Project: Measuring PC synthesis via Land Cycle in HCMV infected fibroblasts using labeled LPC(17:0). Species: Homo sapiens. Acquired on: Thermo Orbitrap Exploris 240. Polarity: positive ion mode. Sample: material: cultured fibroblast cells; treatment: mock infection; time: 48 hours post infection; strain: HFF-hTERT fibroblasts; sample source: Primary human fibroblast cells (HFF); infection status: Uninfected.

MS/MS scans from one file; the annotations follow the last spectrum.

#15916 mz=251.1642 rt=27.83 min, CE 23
BIG PEAKS	135.0803 [C9H11O+ (C6H12O2 lost)] 251.1644 [C15H23O3+ precursor]
MID-SIZE PEAKS	62.0748 80.9532 117.0912 [C6H13O2+ (C9H10O lost)] 215.9688
#15931 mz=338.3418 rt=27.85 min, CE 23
BIG PEAKS	338.3418 [C22H44NO+ precursor]
MID-SIZE PEAKS	303.3047 [C22H39+ (H2O + NH3 lost)] 321.3151 [C22H41O+ (NH3 lost)]
SMALL PEAKS	69.0473 69.0698 [C5H9+] 123.1169 [C9H15+] 151.0295 275.3163 286.1210 335.8898
#15961 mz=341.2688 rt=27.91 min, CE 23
BIG PEAKS	341.2686 [C20H37O4+ precursor]
MID-SIZE PEAKS	57.0699 [C4H9+] 81.0699 [C6H9+] 99.0804 [C6H11O+] 127.1116 [C8H15O+] 173.0962 [C12H13O+ (C8H24O3 lost)]
SMALL PEAKS	71.0855 [C5H11+] 91.8881 116.9953
#15992 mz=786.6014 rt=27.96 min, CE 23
BIG PEAKS	184.0734 [C5H15NO4P+]
MID-SIZE PEAKS	107.9671 177.1422 193.1009 [C15H13+] 202.0889 226.8922 264.0780 [C13H15NO3P+] 324.9289 354.3472 357.1959 494.1902 786.6019 [C44H85NO8P+ precursor]
#16021 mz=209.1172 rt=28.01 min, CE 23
BIG PEAKS	135.0804 [C9H11O+ (C3H6O2 lost)] 209.1172 [C12H17O3+ precursor]
SMALL PEAKS	142.8709
#16035 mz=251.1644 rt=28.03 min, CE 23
BIG PEAKS	135.0806 [C9H11O+ (C6H12O2 lost)] 251.1642 [C15H23O3+ precursor]
MID-SIZE PEAKS	91.8997 104.0848 117.0911 [C6H13O2+ (C9H10O lost)] 244.1400
#16051 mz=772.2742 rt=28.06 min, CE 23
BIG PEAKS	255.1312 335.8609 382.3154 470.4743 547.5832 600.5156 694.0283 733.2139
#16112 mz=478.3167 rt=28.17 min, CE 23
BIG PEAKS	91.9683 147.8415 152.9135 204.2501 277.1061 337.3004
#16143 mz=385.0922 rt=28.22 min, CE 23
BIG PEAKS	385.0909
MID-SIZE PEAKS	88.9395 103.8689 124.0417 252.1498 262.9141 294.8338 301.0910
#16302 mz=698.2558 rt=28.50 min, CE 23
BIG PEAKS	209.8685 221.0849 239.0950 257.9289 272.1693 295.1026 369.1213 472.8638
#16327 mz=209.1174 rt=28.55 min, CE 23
BIG PEAKS	135.0803 [C9H11O+ (C3H6O2 lost)] 209.1170 [C12H17O3+ precursor]
SMALL PEAKS	110.1186 180.1523
#16394 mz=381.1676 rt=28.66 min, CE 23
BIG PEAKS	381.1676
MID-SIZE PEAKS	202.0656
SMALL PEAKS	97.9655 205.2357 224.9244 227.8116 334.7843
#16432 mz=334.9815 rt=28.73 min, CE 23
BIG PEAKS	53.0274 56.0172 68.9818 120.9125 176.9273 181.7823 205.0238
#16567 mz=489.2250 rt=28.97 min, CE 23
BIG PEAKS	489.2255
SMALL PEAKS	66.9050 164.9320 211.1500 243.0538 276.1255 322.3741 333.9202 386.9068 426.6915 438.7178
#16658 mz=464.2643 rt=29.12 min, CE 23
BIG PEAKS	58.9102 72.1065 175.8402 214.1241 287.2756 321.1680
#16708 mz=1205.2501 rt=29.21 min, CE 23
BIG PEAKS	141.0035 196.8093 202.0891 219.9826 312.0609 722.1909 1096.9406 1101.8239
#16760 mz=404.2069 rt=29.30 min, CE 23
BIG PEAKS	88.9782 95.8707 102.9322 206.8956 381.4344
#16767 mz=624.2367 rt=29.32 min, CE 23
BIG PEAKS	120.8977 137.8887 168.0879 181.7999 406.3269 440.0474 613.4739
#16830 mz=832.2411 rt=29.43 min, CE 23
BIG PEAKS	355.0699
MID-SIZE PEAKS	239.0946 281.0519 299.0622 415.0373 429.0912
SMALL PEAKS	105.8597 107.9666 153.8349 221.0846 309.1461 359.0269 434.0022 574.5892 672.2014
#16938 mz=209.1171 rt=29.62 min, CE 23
BIG PEAKS	135.0804 [C9H11O+ (C3H6O2 lost)] 209.1171 [C12H17O3+ precursor]
SMALL PEAKS	63.0693 74.0215
#17040 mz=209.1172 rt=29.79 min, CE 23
BIG PEAKS	135.0804 [C9H11O+ (C3H6O2 lost)] 209.1172 [C12H17O3+ precursor]
SMALL PEAKS	80.9837 118.0691 164.8919 193.1426 204.8172

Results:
15916 (251.1642): Ion formula C15H23O3+; adduct and structure open. Estimated probability 0.98.
15931 (338.3418): Ion formula C22H44NO+; adduct and structure open.
15961 (341.2688): Ion formula C20H37O4+; adduct and structure open. Estimated probability 0.98.
15992 (786.6014): Level 3: PC 36:2 | C44H84NO8P | [M+H]+.
16021 (209.1172): Ion formula C12H17O3+; adduct and structure open.
16035 (251.1644): Ion formula C15H23O3+; adduct and structure open.
16051 (772.2742): No annotation.
16112 (478.3167): Unassigned.
16143 (385.0922): Not annotated.
16302 (698.2558): No annotation.
16327 (209.1174): Ion formula C12H17O3+; adduct and structure open. Estimated probability 0.93.
Possible structures for C12H16O3 [M+H]+ (probability): ethyl 2-(4-methoxyphenyl)propanoate, CCOC(=O)C(C)c1ccc(OC)cc1, p=15%; not listed, p=85%
16394 (381.1676): No confident match or formula.
16432 (334.9815): No confident match or formula.
16567 (489.2250): No confident match or formula.
16658 (464.2643): Unassigned.
16708 (1205.2501): Unknown.
16760 (404.2069): Unknown.
16767 (624.2367): No annotation.
16830 (832.2411): No annotation.
16938 (209.1171): Ion formula C12H17O3+; adduct and structure open.
17040 (209.1172): Ion formula C12H17O3+; adduct and structure open. Estimated probability 0.97.
